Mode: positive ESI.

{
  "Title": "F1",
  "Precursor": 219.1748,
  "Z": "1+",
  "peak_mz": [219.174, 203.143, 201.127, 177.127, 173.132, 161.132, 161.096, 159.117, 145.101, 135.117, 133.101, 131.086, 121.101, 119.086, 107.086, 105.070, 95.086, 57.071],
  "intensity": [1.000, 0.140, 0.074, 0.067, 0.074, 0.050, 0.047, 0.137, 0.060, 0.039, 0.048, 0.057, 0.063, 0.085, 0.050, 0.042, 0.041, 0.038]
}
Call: The ion is C15H23O+. Observed at 670 s.
Chance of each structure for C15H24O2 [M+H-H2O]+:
  3,5-Di-tert-butyl-4-hydroxybenzyl alcohol, CC(C)(C)c1cc(CO)cc(C(C)(C)C)c1O: 0.16
  C=C1CC2(O)OC3(CC2C(C)C)C(C)CCC13: 0.05
  not listed: 0.79
Peaks:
  57.071: C4H9+
  95.086: C7H11+
  105.070: C8H9+
  107.086: C8H11+
  119.086: C9H11+
  131.086: C10H11+
  135.117: C10H15+
  145.101: C11H13+
  159.117: C12H15+
  161.096: C11H13O+
  161.132: C12H17+
  173.132: C13H17+
  177.127: C12H17O+
  203.143: C14H19O+
  219.174: C15H23O+ (precursor)

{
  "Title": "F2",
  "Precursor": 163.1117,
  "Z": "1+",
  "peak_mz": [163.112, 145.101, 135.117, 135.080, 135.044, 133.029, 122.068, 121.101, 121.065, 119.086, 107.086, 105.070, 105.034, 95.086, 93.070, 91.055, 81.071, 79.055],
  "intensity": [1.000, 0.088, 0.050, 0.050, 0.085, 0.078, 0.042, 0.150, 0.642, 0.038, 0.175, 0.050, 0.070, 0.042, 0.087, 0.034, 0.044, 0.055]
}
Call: The ion is C11H15O+. Observed at 672 s.
Peaks:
  79.055: C6H7+
  81.071: C6H9+
  91.055: C7H7+
  93.070: C7H9+
  95.086: C7H11+
  105.034: C7H5O+
  105.070: C8H9+
  107.086: C8H11+
  119.086: C9H11+
  121.065: C8H9O+
  135.080: C9H11O+
  135.117: C10H15+
  145.101: C11H13+
  163.112: C11H15O+ (precursor)

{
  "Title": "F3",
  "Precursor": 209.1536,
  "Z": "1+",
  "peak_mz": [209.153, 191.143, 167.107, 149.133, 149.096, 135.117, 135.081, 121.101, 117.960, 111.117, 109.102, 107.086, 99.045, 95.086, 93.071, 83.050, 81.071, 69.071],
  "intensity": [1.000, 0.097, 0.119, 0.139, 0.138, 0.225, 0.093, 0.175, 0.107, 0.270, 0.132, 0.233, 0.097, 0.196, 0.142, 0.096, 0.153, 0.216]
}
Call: The ion is C13H21O2+. Observed at 673 s.
Peaks:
  69.071: C5H9+
  81.071: C6H9+
  83.050: C5H7O+
  93.071: C7H9+
  95.086: C7H11+
  99.045: C5H7O2+
  107.086: C8H11+
  109.102: C8H13+
  111.117: C8H15+
  135.081: C9H11O+
  135.117: C10H15+
  149.096: C10H13O+
  149.133: C11H17+
  167.107: C10H15O2+
  191.143: C13H19O+
  209.153: C13H21O2+ (precursor)

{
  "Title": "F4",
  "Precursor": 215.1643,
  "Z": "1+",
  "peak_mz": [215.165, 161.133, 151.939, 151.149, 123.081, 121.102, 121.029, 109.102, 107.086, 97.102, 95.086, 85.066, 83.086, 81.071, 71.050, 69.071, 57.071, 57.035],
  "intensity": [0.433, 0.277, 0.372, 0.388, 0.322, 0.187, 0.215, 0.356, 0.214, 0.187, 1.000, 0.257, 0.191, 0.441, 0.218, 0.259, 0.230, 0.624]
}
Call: C12H23O3+; most likely C12H22O3 as [M+H]+. No structure assigned. Observed at 673 s.
Chance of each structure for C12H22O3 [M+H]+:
  10-oxododecanoic acid, CCC(=O)CCCCCCCCC(=O)O: 0.25
  not listed: 0.75
Peaks:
  57.035: C3H5O+
  57.071: C4H9+
  69.071: C5H9+
  71.050: C4H7O+
  81.071: C6H9+
  83.086: C6H11+
  85.066: C5H9O+
  95.086: C7H11+
  97.102: C7H13+
  107.086: C8H11+
  109.102: C8H13+
  151.149: C11H19+
  161.133: C12H17+
  215.165: C12H23O3+ (precursor)

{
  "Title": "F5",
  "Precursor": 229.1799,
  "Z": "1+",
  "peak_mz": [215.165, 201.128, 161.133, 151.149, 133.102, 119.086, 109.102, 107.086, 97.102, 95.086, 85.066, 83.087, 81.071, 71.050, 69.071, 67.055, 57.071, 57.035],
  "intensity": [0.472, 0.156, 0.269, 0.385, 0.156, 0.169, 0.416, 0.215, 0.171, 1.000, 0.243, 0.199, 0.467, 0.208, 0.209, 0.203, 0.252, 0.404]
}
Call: C13H25O3+; most likely C13H24O3 as [M+H]+. No structure assigned. Observed at 673 s.
Peaks:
  57.035: C3H5O+
  57.071: C4H9+
  67.055: C5H7+
  69.071: C5H9+
  71.050: C4H7O+
  81.071: C6H9+
  83.087: C6H11+
  85.066: C5H9O+
  95.086: C7H11+
  97.102: C7H13+
  107.086: C8H11+
  109.102: C8H13+
  119.086: C9H11+
  151.149: C11H19+
  161.133: C12H17+
  215.165: C12H23O3+

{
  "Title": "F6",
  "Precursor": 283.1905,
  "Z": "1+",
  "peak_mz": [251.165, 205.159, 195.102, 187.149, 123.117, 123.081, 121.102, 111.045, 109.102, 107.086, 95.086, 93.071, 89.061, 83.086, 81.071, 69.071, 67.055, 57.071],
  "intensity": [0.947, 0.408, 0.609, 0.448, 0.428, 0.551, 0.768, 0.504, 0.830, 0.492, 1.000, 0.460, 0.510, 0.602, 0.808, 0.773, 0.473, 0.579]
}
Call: The ion is C16H27O4+. Observed at 673 s.
Peaks:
  57.071: C4H9+
  67.055: C5H7+
  69.071: C5H9+
  81.071: C6H9+
  83.086: C6H11+
  93.071: C7H9+
  95.086: C7H11+
  107.086: C8H11+
  109.102: C8H13+
  111.045: C6H7O2+
  123.117: C9H15+
  187.149: C14H19+
  195.102: C11H15O3+
  205.159: C14H21O+
  251.165: C15H23O3+

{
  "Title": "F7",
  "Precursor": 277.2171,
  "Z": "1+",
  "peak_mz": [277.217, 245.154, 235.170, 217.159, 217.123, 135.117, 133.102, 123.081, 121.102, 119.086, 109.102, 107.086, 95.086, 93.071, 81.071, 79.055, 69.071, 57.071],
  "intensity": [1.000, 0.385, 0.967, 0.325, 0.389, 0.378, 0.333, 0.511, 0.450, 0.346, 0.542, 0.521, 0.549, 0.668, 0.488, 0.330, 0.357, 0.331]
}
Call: The ion is C18H29O2+. Observed at 674 s.
Peaks:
  57.071: C4H9+
  69.071: C5H9+
  79.055: C6H7+
  81.071: C6H9+
  93.071: C7H9+
  95.086: C7H11+
  107.086: C8H11+
  109.102: C8H13+
  119.086: C9H11+
  135.117: C10H15+
  217.159: C15H21O+
  235.170: C15H23O2+
  277.217: C18H29O2+ (precursor)

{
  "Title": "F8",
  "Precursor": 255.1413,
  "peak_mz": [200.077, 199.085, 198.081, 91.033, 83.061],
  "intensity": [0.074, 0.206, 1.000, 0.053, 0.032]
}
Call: No annotation. Observed at 675 s.

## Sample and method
Listed for the study as a whole: Synechococcus, environmental samples
Acquired on: Q Exactive
Method: Pos mode, MS2
Study: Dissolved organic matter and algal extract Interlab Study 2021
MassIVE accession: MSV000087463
